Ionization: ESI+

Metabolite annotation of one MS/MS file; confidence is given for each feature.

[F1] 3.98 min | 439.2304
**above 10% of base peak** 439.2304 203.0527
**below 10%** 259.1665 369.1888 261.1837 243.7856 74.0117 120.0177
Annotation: Likely formula C21H36O8 ([M+Na]+, ion C21H36NaO8+). Likely class: Prenol lipids.

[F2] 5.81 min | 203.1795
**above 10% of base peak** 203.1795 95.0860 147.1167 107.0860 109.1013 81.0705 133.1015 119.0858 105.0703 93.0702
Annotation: Ion formula C15H23+; adduct and structure open.

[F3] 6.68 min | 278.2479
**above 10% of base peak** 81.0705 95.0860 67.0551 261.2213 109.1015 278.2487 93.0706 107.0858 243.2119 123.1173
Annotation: Ion formula C18H32NO+; adduct and structure open.

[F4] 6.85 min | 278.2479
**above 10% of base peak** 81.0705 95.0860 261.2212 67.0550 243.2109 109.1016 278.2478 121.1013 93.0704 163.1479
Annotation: Ion formula C18H32NO+; adduct and structure open.

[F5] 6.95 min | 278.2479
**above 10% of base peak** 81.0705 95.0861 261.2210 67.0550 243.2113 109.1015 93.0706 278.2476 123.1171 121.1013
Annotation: Ion formula C18H32NO+; adduct and structure open.

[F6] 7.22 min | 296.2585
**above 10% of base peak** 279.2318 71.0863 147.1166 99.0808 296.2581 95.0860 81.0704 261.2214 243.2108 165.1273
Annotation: Ion formula C18H34NO2+; adduct and structure open.

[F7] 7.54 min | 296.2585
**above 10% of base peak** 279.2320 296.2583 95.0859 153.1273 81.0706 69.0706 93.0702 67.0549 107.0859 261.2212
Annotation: Ion formula C18H34NO2+; adduct and structure open.

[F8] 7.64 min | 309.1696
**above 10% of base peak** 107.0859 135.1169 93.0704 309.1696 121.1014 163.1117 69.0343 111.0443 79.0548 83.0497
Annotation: Ion formula C17H25O5+; adduct and structure open.

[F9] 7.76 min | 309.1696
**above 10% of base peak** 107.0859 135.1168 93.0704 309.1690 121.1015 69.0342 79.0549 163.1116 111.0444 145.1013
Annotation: Ion formula C17H25O5+; adduct and structure open.

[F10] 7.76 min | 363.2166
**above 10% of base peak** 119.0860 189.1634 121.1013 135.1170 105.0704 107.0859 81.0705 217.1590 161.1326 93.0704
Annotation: Ion formula C21H31O5+; adduct and structure open.
Structure candidates for C21H32O6 [M+H-H2O]+, most likely first: Rustmicin, C=C1C=C(C)C(CC)OC(=O)C(C)C(=O)C(O)(CO)CC(OC)=CC(C)C1: 0.08; 21-hydroxygalbonolide B, C=C1C=C(CO)C(CC)OC(=O)C(C)C(=O)C(O)(CO)CC(C)=CC(C)C1: 0.07; something else: 0.85

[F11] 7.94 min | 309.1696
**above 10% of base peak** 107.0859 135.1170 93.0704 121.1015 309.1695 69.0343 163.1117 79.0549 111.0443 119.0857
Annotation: Ion formula C17H25O5+; adduct and structure open.

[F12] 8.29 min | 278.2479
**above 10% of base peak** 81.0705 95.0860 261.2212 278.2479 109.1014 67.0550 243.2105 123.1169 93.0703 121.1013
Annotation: Ion formula C18H32NO+; adduct and structure open.
